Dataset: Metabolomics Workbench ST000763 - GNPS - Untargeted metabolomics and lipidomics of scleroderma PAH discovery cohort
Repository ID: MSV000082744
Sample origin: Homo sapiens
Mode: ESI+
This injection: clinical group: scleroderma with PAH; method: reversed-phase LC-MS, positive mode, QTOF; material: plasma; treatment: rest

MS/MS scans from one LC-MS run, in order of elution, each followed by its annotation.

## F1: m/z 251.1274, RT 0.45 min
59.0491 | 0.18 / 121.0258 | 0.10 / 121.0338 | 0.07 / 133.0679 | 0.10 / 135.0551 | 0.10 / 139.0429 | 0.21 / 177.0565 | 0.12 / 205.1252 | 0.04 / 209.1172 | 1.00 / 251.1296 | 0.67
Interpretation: The ion is C14H19O4+. Confidence 0.92.
Peak formulas, by exact mass: 251.1296 C14H19O4+ precursor | 209.1172 C12H17O3+ (C2H2O lost) | 59.0491 C3H7O+ (C11H12O3 lost)
Possible structures (probability): CCCCCc1oc(CCC(=O)O)c(C(=O)O)c1C as [M+H-H2O]+, p=0.30 | (5-formyl-2-pentoxyphenyl) acetate, CCCCCOc1ccc(C=O)cc1OC(C)=O as [M+H]+, p=0.06 | [4,5-dimethoxy-2-(2-methylprop-1-enyl)phenyl] acetate, COc1cc(C=C(C)C)c(OC(C)=O)cc1OC as [M+H]+, p=0.05 | not listed, p=0.59

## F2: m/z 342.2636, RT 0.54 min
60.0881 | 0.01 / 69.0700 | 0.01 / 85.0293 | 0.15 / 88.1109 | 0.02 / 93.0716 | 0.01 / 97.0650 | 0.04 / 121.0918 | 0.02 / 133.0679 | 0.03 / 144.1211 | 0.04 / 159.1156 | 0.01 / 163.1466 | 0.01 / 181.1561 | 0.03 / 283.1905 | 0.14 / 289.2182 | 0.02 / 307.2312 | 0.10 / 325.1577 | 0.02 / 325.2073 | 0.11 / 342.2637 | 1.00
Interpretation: acylcarnitine; CAR 12:1; C19H35NO4; [M+H]+.
Peak formulas, by exact mass: 342.2637 C19H36NO4+ precursor | 289.2182 C19H29O2+ (2 H2O + NH3 lost) | 283.1905 C16H27O4+ (C3H9N lost) | 97.0650 C6H9O+ | 85.0293 C4H5O2+ | 69.0700 C5H9+

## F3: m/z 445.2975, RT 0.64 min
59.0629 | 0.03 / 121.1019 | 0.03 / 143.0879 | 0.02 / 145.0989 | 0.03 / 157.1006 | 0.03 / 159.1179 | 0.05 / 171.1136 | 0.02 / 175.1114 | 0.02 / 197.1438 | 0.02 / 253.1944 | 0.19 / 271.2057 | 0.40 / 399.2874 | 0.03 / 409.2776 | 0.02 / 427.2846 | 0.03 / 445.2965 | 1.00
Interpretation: C27H41O5+; most likely C27H40O5 as [M+H]+. No structure assigned. Class: Steroids and steroid derivatives. Confidence 0.95.
Peak formulas, by exact mass: 445.2965 C27H41O5+ precursor | 427.2846 C27H39O4+ (H2O lost) | 409.2776 C27H37O3+ (2 H2O lost) | 399.2874 C26H39O3+ (CH2O2 lost) | 271.2057 C19H27O+ (C8H14O4 lost) | 253.1944 C19H25+ (C8H16O5 lost) | 175.1114 C12H15O+ | 159.1179 C12H15+ | 157.1006 C12H13+ | 121.1019 C9H13+

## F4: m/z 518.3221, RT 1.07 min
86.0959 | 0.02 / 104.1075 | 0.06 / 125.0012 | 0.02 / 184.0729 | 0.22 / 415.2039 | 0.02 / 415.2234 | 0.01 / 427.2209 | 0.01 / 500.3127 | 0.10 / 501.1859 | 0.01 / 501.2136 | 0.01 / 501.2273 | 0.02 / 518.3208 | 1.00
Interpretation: Fragments are those of a lysophosphatidylcholine. Mass fits LPC 18:3, C26H48NO7P, as [M+H]+. The chain is known only by its carbons and double bonds.
Peak formulas, by exact mass: 518.3208 C26H49NO7P+ precursor | 500.3127 C26H47NO6P+ (H2O lost) | 415.2234 C21H36O6P+ (C5H13NO lost) | 184.0729 C5H15NO4P+ | 125.0012 C2H6O4P+ | 104.1075 C5H14NO+ | 86.0959 C5H12N+

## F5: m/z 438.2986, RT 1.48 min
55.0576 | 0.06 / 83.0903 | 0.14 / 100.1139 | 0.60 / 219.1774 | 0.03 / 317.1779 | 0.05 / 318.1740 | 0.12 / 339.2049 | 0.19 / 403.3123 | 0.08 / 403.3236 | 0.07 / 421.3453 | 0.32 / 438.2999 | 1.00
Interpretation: No annotation.

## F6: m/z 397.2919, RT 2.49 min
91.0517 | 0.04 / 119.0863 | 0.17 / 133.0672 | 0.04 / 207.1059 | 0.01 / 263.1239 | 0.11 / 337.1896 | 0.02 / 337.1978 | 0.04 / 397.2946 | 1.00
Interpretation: C21H42NaO5+; most likely C21H42O5 as [M+Na]+. No structure assigned. This ion alone may not settle the call. Confidence 0.92.
Peak formulas, by exact mass: 397.2946 C21H42NaO5+ precursor | 119.0863 C9H11+

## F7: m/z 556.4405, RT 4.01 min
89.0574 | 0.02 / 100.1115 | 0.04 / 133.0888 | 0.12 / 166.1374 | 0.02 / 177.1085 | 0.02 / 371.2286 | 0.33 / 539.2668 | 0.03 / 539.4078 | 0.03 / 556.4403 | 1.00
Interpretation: The ion is C28H62NO9+. Class: Organooxygen compounds. Confidence 0.99.
Peak formulas, by exact mass: 556.4403 C28H62NO9+ precursor | 371.2286 C16H35O9+ (C12H27N lost)

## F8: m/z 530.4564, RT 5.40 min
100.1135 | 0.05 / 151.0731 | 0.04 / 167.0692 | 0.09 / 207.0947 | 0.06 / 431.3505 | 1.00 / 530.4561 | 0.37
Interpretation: The ion is C34H60NO3+. Confidence 0.97.
Peak formulas, by exact mass: 530.4561 C34H60NO3+ precursor | 431.3505 C28H47O3+ (C6H13N lost)

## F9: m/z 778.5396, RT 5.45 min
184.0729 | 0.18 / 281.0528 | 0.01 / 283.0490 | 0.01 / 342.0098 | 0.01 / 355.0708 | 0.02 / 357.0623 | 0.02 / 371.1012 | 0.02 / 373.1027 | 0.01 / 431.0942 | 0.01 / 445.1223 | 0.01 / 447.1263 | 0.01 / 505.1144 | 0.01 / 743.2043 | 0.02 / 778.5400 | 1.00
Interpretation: C44H77NO8P+; most likely C44H76NO8P as [M+H]+. No structure assigned. Class: Glycerophospholipids. Confidence 0.92.
Peak formulas, by exact mass: 778.5400 C44H77NO8P+ precursor | 184.0729 C5H15NO4P+

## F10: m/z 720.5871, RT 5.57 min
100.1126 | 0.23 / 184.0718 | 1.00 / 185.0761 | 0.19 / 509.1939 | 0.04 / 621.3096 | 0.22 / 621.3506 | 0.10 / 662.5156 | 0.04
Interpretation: Lipid: PC O-32:0 (C40H82NO7P, [M+H]+). Sum composition; the individual chains are not resolved.
Peak formulas, by exact mass: 662.5156 C36H73NO7P+ (C4H10 lost) | 100.1126 C6H14N+

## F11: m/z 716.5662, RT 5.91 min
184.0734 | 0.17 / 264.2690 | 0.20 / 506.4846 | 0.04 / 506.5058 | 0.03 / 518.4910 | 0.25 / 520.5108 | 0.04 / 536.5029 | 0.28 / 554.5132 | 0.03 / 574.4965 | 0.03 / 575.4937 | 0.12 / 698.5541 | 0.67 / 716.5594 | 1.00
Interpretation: Level 4: C40H77NO9 | [M+H]+.
Peak formulas, by exact mass: 698.5541 C40H76NO8+ (H2O lost) | 575.4937 C33H67O7+ (C7H11NO2 lost) | 554.5132 C34H68NO4+ (C6H10O5 lost) | 536.5029 C34H66NO3+ (C6H12O6 lost) | 520.5108 C34H66NO2+ (C6H12O7 lost) | 518.4910 C34H64NO2+ (C6H14O7 lost) | 264.2690 C18H34N+ | 184.0734 C9H12O4+•

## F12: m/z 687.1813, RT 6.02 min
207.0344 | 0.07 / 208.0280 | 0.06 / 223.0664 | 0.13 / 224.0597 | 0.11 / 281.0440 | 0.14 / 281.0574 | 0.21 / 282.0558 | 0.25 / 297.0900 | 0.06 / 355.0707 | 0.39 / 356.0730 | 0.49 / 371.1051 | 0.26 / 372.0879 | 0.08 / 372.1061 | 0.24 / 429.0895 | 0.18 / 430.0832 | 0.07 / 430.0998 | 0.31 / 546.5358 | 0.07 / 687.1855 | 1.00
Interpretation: No confident match or formula.
